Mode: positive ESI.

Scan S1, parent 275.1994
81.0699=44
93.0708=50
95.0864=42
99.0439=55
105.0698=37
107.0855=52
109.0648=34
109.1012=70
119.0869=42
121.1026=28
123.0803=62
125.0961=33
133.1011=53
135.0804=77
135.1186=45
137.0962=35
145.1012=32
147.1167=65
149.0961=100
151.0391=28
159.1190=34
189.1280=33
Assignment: Unknown. Retention 3.0 min.

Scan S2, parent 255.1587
69.0337=7 = C4H5O+
71.0493=15 = C4H7O+
81.0700=9 = C6H9+
85.0284=10 = C4H5O2+
86.0600=12
93.0698=6 = C7H9+
95.0853=11 = C7H11+
99.0440=7 = C5H7O2+
107.0854=13 = C8H11+
111.0802=5 = C7H11O+
123.0804=14
130.0499=14
135.0804=6
141.0910=28 = C8H13O2+
151.0755=12 = C9H11O2+
169.0858=100 = C9H13O3+
170.0893=12
192.1382=14
209.1534=18 = C13H21O2+
213.9227=8
220.1330=25
255.1581=11 = precursor
Assignment: Ion formula C14H23O4+; adduct and structure open. Retention 3.1 min.

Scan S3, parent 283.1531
71.0493=21 = C4H7O+
81.0699=20 = C6H9+
93.0697=40 = C7H9+
95.0854=25 = C7H11+
99.0439=98 = C5H7O2+
107.0490=78 = C7H7O+
107.0855=22 = C8H11+
109.0648=22 = C7H9O+
109.1012=20 = C8H13+
121.1012=20
123.0803=29
135.1169=27 = C10H15+
137.0962=29 = C9H13O+
145.1013=20 = C11H13+
163.1115=40 = C11H15O+
183.1020=27 = C10H15O3+
205.1224=31 = C13H17O2+
227.1275=46 = C12H19O4+
247.1321=41 = C15H19O3+
265.1426=100 = C15H21O4+
266.1461=19
283.1506=42 = precursor
Assignment: Ion formula C15H23O5+; adduct and structure open. Retention 3.1 min.

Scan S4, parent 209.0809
55.0182=34 = C3H3O+
71.0493=25 = C4H7O+
83.0491=23 = C5H7O+
84.9596=31
91.0539=22 = C7H7+
93.0334=22 = C6H5O+
93.0697=44 = C7H9+
99.0439=78 = C5H7O2+
99.0802=42
106.0412=43
107.0854=21 = C8H11+
109.0647=21 = C7H9O+
111.0802=21 = C7H11O+
121.0647=74 = C8H9O+
125.0597=26 = C7H9O2+
127.0754=24 = C7H11O2+
133.1012=38
149.0596=100 = C9H9O2+
151.1117=21
153.0909=69 = C9H13O2+
177.0544=61 = C10H9O3+
209.0811=31 = precursor
Assignment: Ion formula C11H13O4+; adduct and structure open. Retention 3.1 min.

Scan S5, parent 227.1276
67.0544=7 = C5H7+
79.0542=12 = C6H7+
81.0698=14 = C6H9+
83.0854=9 = C6H11+
93.0697=22 = C7H9+
95.0853=34 = C7H11+
99.0439=5
107.0490=8 = C7H7O+
107.0854=21 = C8H11+
117.0697=5 = C9H9+
119.0854=10 = C9H11+
121.0647=5 = C8H9O+
121.1010=16
125.0596=5 = C7H9O2+
135.1167=67 = C10H15+
136.1201=8
145.1011=33 = C11H13+
146.1043=5
163.1114=100 = C11H15O+
164.1149=14
181.1220=19 = C11H17O2+
227.1274=93 = precursor
Assignment: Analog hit: Dodecanedioic acid | O=C(O)CCCCCCCCCCC(=O)O | [M+H]+ | delta -4.0313 | -H4. 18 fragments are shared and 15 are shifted. Formula C12H18O4, [M+H]+. The link is tentative. Retention 3.2 min.

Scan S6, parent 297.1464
105.0699=5 = C8H9+
107.0491=51 = C7H7O+
108.0524=4
133.0648=100 = C9H9O+
134.0681=10
150.1275=3
177.0909=5 = C11H13O2+
191.1066=6 = C12H15O2+
Assignment: Ion formula C19H21O3+; adduct and structure open. Retention 3.2 min.

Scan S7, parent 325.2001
71.0493=49 = C4H7O+
81.0699=42 = C6H9+
93.0698=51 = C7H9+
95.0854=63 = C7H11+
99.0439=100 = C5H7O2+
99.0804=38 = C6H11O+
107.0854=59 = C8H11+
109.0648=62 = C7H9O+
113.0596=46 = C6H9O2+
119.0856=51 = C9H11+
123.0803=88
125.0961=72
127.0753=42 = C7H11O2+
135.0822=52
137.0961=44 = C9H13O+
149.0961=41
153.0908=46 = C9H13O2+
165.0909=47 = C10H13O2+
183.1016=40 = C10H15O3+
289.1783=70 = C18H25O3+
307.1944=40
325.2037=65 = precursor
Assignment: Ion formula C18H29O5+; adduct and structure open. Retention 3.3 min.

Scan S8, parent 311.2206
71.0493=51 = C4H7O+
81.0699=39 = C6H9+
85.0648=33 = C5H9O+
93.0699=36 = C7H9+
95.0854=43 = C7H11+
99.0440=44 = C5H7O2+
99.0803=36 = C6H11O+
107.0855=61 = C8H11+
109.1012=31 = C8H13+
119.0855=34 = C9H11+
121.1012=33
123.0804=94
125.0961=97
127.1118=100 = C8H15O+
141.0928=30
149.0960=42
155.1066=68 = C9H15O2+
165.1272=41 = C11H17O+
189.1273=80
193.1590=38 = C13H21O+
257.1898=32 = C18H25O+
275.1994=66 = C18H27O2+
Assignment: Ion formula C18H31O4+; adduct and structure open. Retention 3.3 min.

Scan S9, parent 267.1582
81.0699=53 = C6H9+
93.0698=47 = C7H9+
95.0491=33 = C6H7O+
95.0854=49 = C7H11+
99.0439=75 = C5H7O2+
101.0597=37 = C5H9O2+
105.0697=28 = C8H9+
107.0855=50 = C8H11+
109.0648=39 = C7H9O+
111.0805=31 = C7H11O+
121.1012=39
123.0805=40
125.0596=34 = C7H9O2+
145.1010=29 = C11H13+
149.0960=30
165.0911=35 = C10H13O2+
183.1017=57 = C10H15O3+
191.1064=43 = C12H15O2+
209.1172=62 = C12H17O3+
231.1380=43 = C15H19O2+
249.1481=55 = C15H21O3+
267.1609=100 = precursor
Assignment: Ion formula C15H23O4+; adduct and structure open. Retention 3.3 min.
Candidates, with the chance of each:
  CC1=COC2OC3(C)CCC4C(C)CCC1C24OO3 as [M+H]+ 0.06
  Dihydroartemisinin, CC1CCC2C(C)C(O)OC3OC4(C)CCC1C32OO4 as [M+H-H2O]+ 0.05
  something else 0.89

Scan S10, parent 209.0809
55.0183=11 = C3H3O+
84.9597=22
91.0541=18 = C7H7+
93.0334=24 = C6H5O+
93.0697=20 = C7H9+
95.0491=12 = C6H7O+
99.0439=13 = C5H7O2+
103.0541=10 = C8H7+
106.0412=51
107.0854=10 = C8H11+
121.0647=64 = C8H9O+
123.0806=11
125.0597=23 = C7H9O2+
133.1011=10
149.0596=100 = C9H9O2+
150.0629=11
151.1117=9
153.0909=27 = C9H13O2+
177.0546=39 = C10H9O3+
181.0858=21 = C10H13O3+
191.0701=9 = C11H11O3+
209.0809=19 = precursor
Assignment: Ion formula C11H13O4+; adduct and structure open. Retention 3.4 min.

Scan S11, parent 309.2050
71.0493=34 = C4H7O+
81.0698=37 = C6H9+
83.0491=81 = C5H7O+
85.0647=33 = C5H9O+
93.0698=39 = C7H9+
95.0854=46 = C7H11+
99.0439=72 = C5H7O2+
99.0803=36 = C6H11O+
105.0699=31 = C8H9+
107.0854=50 = C8H11+
109.0647=35 = C7H9O+
109.1011=38 = C8H13+
119.0856=33 = C9H11+
121.1010=33
123.0803=94
125.0597=32 = C7H9O2+
125.0960=100
127.1116=35 = C8H15O+
149.0959=48
153.0908=32 = C9H13O2+
163.1115=41 = C11H15O+
291.1936=57 = C18H27O3+
Assignment: Ion formula C18H29O4+; adduct and structure open. Retention 3.5 min.

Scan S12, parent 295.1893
81.0699=14 = C6H9+
93.0697=13 = C7H9+
95.0854=23 = C7H11+
97.0646=13 = C6H9O+
99.0440=12 = C5H7O2+
99.0803=14 = C6H11O+
107.0854=15 = C8H11+
109.0659=13 = C7H9O+
109.1011=12 = C8H13+
121.1010=21
123.0803=14
125.0597=33 = C7H9O2+
125.0960=13
127.1118=22 = C8H15O+
133.1011=11 = C10H13+
155.1086=12
163.1116=16 = C11H15O+
191.1067=18 = C12H15O2+
209.1172=100 = C12H17O3+
210.1206=17
277.1835=13
295.1921=14 = precursor
Assignment: Ion formula C17H27O4+; adduct and structure open. Retention 3.5 min.

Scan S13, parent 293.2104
67.0545=27 = C5H7+
69.0700=22 = C5H9+
79.0542=22 = C6H7+
81.0699=53 = C6H9+
91.0541=21 = C7H7+
93.0697=33 = C7H9+
95.0854=36 = C7H11+
97.0647=21 = C6H9O+
105.0698=32 = C8H9+
107.0854=58 = C8H11+
109.0647=23 = C7H9O+
119.0855=35 = C9H11+
121.1011=27
133.1012=40 = C10H13+
145.1011=22 = C11H13+
147.1167=34 = C11H15+
149.0960=27
163.1115=21 = C11H15O+
209.1170=36 = C12H17O3+
275.1995=100 = C18H27O2+
276.2029=21
293.2147=25
Assignment: Ion formula C18H29O3+; adduct and structure open. Class: Fatty Acyls. Retention 3.5 min.

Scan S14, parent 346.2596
67.0544=46 = C5H7+
69.0701=28 = C5H9+
81.0699=77 = C6H9+
83.0855=24 = C6H11+
93.0697=42 = C7H9+
95.0854=42 = C7H11+
107.0854=56 = C8H11+
109.1011=45 = C8H13+
119.0855=28 = C9H11+
121.1011=28
125.0960=35
133.1011=46 = C10H13+
135.1167=26 = C10H15+
149.0959=25
149.1323=48 = C11H17+
155.1064=34 = C9H15O2+
159.1165=31 = C12H15+
163.1114=27 = C11H15O+
173.1173=75 = C9H17O3+
195.1380=94
213.1516=40
275.1995=100 = C18H27O2+
Assignment: Ion formula C18H36NO5+; adduct and structure open. Class: Fatty Acyls. Retention 3.5 min.

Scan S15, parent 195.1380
67.0545=60 = C5H7+
69.0701=22 = C5H9+
79.0543=30 = C6H7+
81.0699=100 = C6H9+
91.0542=27 = C7H7+
93.0698=74 = C7H9+
95.0853=38 = C7H11+
107.0491=26 = C7H7O+
107.0854=35 = C8H11+
109.9585=24
113.9637=58
121.1011=22
131.0855=24 = C10H11+
131.9743=32
133.1012=34 = C10H13+
135.0442=23
135.1169=51 = C10H15+
149.1326=32 = C11H17+
159.1166=23 = C12H15+
163.0389=27
177.1275=21 = C12H17O+
195.1380=36 = precursor
Assignment: Ion formula C12H19O2+; adduct and structure open. Retention 3.6 min.

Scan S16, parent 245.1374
55.0546=18 = C4H7+
57.0339=15 = C3H5O+
67.0544=16 = C5H7+
79.0542=11 = C6H7+
81.0699=16 = C6H9+
83.0855=32 = C6H11+
93.0699=11 = C7H9+
95.0853=10 = C7H11+
97.1011=84 = C7H13+
107.0854=26 = C8H11+
109.1011=11 = C8H13+
125.0960=100
126.0994=12
135.0805=11
171.1013=17 = C9H15O3+
176.9716=9
180.1745=12
189.1120=84 = C9H17O4+
226.1799=43
227.1308=10
227.1832=14
245.1374=73 = precursor
Assignment: Ion formula C12H21O5+; adduct and structure open. Retention 3.6 min.

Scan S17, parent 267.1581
57.0338=27 = C3H5O+
67.0545=52 = C5H7+
69.0701=29 = C5H9+
79.0542=28 = C6H7+
81.0699=100 = C6H9+
83.0855=28 = C6H11+
93.0698=80 = C7H9+
95.0854=50 = C7H11+
97.0648=31 = C6H9O+
99.0442=25 = C5H7O2+
99.0804=31 = C6H11O+
107.0855=52 = C8H11+
111.0805=33 = C7H11O+
121.1011=49
133.1011=25 = C10H13+
149.1325=68 = C11H17+
159.1168=29 = C12H15+
165.1272=32 = C11H17O+
177.1276=25 = C12H17O+
209.1169=40 = C12H17O3+
249.1479=33 = C15H21O3+
267.1611=57 = precursor
Assignment: Ion formula C15H23O4+; adduct and structure open. Retention 3.7 min.
Candidates, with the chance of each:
  Dihydroartemisinin, CC1CCC2C(C)C(O)OC3OC4(C)CCC1C32OO4 as [M+H-H2O]+ 0.16
  CC1=COC2OC3(C)CCC4C(C)CCC1C24OO3 as [M+H]+ 0.06
  Deoxyartemisinin, CC1CCC2C(C)C(=O)OC3OC4(C)CCC1C32O4 as [M+H]+ 0.03
  something else 0.75

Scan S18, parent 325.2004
71.0493=33 = C4H7O+
71.0857=23
81.0698=24 = C6H9+
93.0697=32 = C7H9+
95.0854=33 = C7H11+
97.0646=22 = C6H9O+
99.0439=100 = C5H7O2+
99.0803=29
107.0854=30 = C8H11+
109.0648=21 = C7H9O+
121.1012=21
123.0803=31
125.0960=28
133.1012=19 = C10H13+
135.0804=26
149.0961=18
151.1117=20 = C10H15O+
153.0908=22 = C9H13O2+
165.0910=22 = C10H13O2+
289.1837=22
291.1990=27
325.2034=20 = precursor
Assignment: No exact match. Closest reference: FA 18:3;O2 ([M+H-H2O]+ 293.2111), shifted by +31.9898 (+O2). 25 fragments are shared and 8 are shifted. That gives C18H29O5+. Treat the relationship as a lead only. Retention 3.8 min.

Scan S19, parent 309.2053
71.0493=38 = C4H7O+
81.0699=26 = C6H9+
93.0697=21 = C7H9+
95.0854=29 = C7H11+
97.0648=14 = C6H9O+
97.1011=18 = C7H13+
99.0439=100 = C5H7O2+
99.0803=16 = C6H11O+
107.0854=25 = C8H11+
109.1012=15 = C8H13+
119.0853=14 = C9H11+
123.0804=44
125.0960=25
133.1012=13 = C10H13+
137.0961=14 = C9H13O+
147.1167=14 = C11H15+
149.0960=16
163.1115=15 = C11H15O+
167.0701=17 = C9H11O3+
273.1880=14
291.1938=31 = C18H27O3+
309.2079=35 = precursor
Assignment: Ion formula C18H29O4+; adduct and structure open. Retention 3.8 min.

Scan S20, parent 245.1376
55.0546=20 = C4H7+
57.0339=15 = C3H5O+
67.0545=13 = C5H7+
69.0337=7 = C4H5O+
79.0542=7 = C6H7+
81.0700=7 = C6H9+
83.0855=26 = C6H11+
93.0698=6 = C7H9+
97.1011=83 = C7H13+
98.1043=7
107.0854=23 = C8H11+
109.1011=6 = C8H13+
125.0961=100
126.0995=10
135.0804=9
143.1065=7 = C8H15O2+
153.0909=7 = C9H13O2+
171.1015=15 = C9H15O3+
189.1121=77 = C9H17O4+
190.1155=10
227.1273=9 = C12H19O4+
245.1377=63 = precursor
Assignment: Ion formula C12H21O5+; adduct and structure open. Retention 3.8 min.

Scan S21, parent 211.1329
55.0546=18 = C4H7+
67.0545=22 = C5H7+
79.0543=21 = C6H7+
81.0335=100 = C5H5O+
81.0699=31 = C6H9+
83.0491=35 = C5H7O+
83.0855=52 = C6H11+
91.0541=24 = C7H7+
93.0697=18 = C7H9+
95.0490=39 = C6H7O+
95.0854=13 = C7H11+
105.0698=20 = C8H9+
107.0855=15 = C8H11+
111.0804=19 = C7H11O+
119.0855=21 = C9H11+
131.0856=15 = C10H11+
133.1012=20 = C10H13+
147.1168=21 = C11H15+
157.1010=26 = C12H13+
175.1117=30 = C12H15O+
193.1224=66 = C12H17O2+
211.1327=31 = precursor
Assignment: Ion formula C12H19O3+; adduct and structure open. Retention 4.0 min.

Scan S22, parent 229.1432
67.0545=14 = C5H7+
81.0335=65 = C5H5O+
81.0699=16 = C6H9+
83.0492=13 = C5H7O+
83.0855=42 = C6H11+
85.0284=10 = C4H5O2+
91.0541=12 = C7H7+
93.0697=10 = C7H9+
95.0490=30 = C6H7O+
95.0854=13 = C7H11+
105.0697=10 = C8H9+
109.1011=15 = C8H13+
111.0804=23 = C7H11O+
119.0855=13 = C9H11+
133.1012=12 = C10H13+
147.1168=20 = C11H15+
157.1009=20 = C12H13+
175.1115=29 = C12H15O+
193.1224=100 = C12H17O2+
194.1258=17
211.1328=99 = C12H19O3+
212.1364=19
Assignment: Ion formula C12H21O4+; adduct and structure open. Retention 4.0 min.

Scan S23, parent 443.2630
59.0495=81 = C3H7O+
71.0493=46 = C4H7O+
81.0700=63 = C6H9+
83.0491=41 = C5H7O+
83.0856=42 = C6H11+
93.0698=56 = C7H9+
95.0854=69 = C7H11+
97.0648=47 = C6H9O+
97.1011=50 = C7H13+
99.0439=88 = C5H7O2+
107.0854=72 = C8H11+
109.1013=59 = C8H13+
119.0857=48 = C9H11+
121.1026=46
123.0819=51
125.0961=100
133.1013=48 = C10H13+
137.0962=45 = C9H13O+
149.0962=41
163.1115=75 = C11H15O+
217.1431=98 = C11H21O4+
227.1272=99 = C12H19O4+
Assignment: Ion formula C23H39O8+; adduct and structure open. Another ion of the same compound would help confirm this. Retention 4.1 min.

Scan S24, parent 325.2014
67.0545=45 = C5H7+
71.0857=81
81.0699=81 = C6H9+
93.0698=67 = C7H9+
95.0854=100 = C7H11+
99.0439=73 = C5H7O2+
99.0803=91
107.0855=83 = C8H11+
109.0659=46 = C7H9O+
109.1011=64 = C8H13+
111.0817=50 = C7H11O+
119.0858=52 = C9H11+
121.1012=56
123.0805=74
125.0976=64
133.1013=48 = C10H13+
135.0820=52
137.0961=63 = C9H13O+
163.1137=51
289.1842=61
307.1944=71
325.2032=72 = precursor
Assignment: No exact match. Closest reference: FA 18:3;O2 ([M+H-H2O]+ 293.2111), shifted by +31.9898 (+O2). 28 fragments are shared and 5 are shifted. That gives C18H29O5+. The formula is firmer than the structure. Retention 4.3 min.

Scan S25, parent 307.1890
67.0544=18 = C5H7+
85.0655=13 = C5H9O+
93.0697=15 = C7H9+
95.0854=12 = C7H11+
97.0648=15 = C6H9O+
99.0439=16 = C5H7O2+
99.0802=17 = C6H11O+
107.0854=21 = C8H11+
109.0647=13 = C7H9O+
109.1011=17 = C8H13+
125.0960=15
135.0804=15
163.0752=43 = C10H11O2+
171.1035=13
191.1066=18 = C12H15O2+
193.1224=19 = C12H17O2+
205.1222=100 = C13H17O2+
223.1329=15 = C13H19O3+
289.1788=78 = C18H25O3+
290.1828=16
291.1935=25
307.1931=34 = precursor
Assignment: Ion formula C18H27O4+; adduct and structure open. Retention 4.3 min.

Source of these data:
Organism: Homo sapiens
MS platform: Q Exactive
Preparation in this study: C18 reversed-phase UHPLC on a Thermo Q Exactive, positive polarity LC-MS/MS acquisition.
Method: C18 RP-UHPLC, positive mode, Q Exactive
Material: feces
Title: ONR HumanStudy
